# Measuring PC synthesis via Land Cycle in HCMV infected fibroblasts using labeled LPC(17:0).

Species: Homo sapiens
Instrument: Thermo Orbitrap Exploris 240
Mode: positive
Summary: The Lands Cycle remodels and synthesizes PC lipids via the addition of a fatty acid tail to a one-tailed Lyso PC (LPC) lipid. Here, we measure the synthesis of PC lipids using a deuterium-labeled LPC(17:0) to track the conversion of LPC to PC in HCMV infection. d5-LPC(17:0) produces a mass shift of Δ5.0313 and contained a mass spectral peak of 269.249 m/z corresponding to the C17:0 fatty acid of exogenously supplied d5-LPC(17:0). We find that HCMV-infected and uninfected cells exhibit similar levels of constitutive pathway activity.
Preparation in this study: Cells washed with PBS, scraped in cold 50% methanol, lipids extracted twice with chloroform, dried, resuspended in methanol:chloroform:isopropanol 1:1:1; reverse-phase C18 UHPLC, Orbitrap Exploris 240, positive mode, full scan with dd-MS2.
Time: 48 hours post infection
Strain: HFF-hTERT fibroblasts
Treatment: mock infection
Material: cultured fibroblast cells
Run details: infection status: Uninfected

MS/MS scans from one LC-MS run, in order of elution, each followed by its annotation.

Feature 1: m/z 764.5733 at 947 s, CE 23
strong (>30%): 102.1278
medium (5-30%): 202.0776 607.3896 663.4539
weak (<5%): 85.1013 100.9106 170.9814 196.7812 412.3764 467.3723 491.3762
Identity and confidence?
Unknown.

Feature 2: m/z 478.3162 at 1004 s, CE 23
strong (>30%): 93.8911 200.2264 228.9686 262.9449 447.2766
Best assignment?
No annotation.

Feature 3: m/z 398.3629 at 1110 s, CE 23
strong (>30%): 116.1070 [C6H14NO+] 134.1176 [C6H16NO2+] 380.3522 [C24H46NO2+ loss of H2O] 398.3635 [C24H48NO3+ (precursor)]
medium (5-30%): 57.0699 [C4H9+] 71.0856 [C5H11+] 81.0698 [C6H9+] 82.0734 95.0855 [C7H11+] 98.0965 [C6H12N+] 99.0806 [C6H11O+] 127.1117 [C8H15O+] 128.1151 155.1431 [C10H19O+] 156.1465 202.0896 323.2947 [C21H39O2+ loss of C3H9NO]
weak (<5%): 75.9209 85.1009 [C6H13+] 93.9551 191.8462 206.0921 283.1517 393.3087
What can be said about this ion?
The ion is C24H48NO3+. Likely class: Fatty Acyls.

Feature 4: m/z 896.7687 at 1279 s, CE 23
strong (>30%): 601.5173 [C39H69O4+] 603.5325
medium (5-30%): 202.0894 599.5031 [C39H67O4+] 602.5229
weak (<5%): 101.1207 217.0304 265.2522 [C18H33O+] 282.9583 402.7266 600.5038 604.5367 605.5460 883.7633
What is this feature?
Ion C57H102NO6+, likely [M+NH4]+ of C57H98O6; structure open.

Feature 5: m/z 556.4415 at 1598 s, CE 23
strong (>30%): 89.0596 [C4H9O2+] 133.0860 [C6H13O3+] 177.1119 [C8H17O4+] 228.9653 235.1410 260.7674 366.1935 371.2271 [C16H35O9+] 453.8452 529.4387
Best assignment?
The ion is C28H62NO9+. Likely class: Organooxygen compounds.
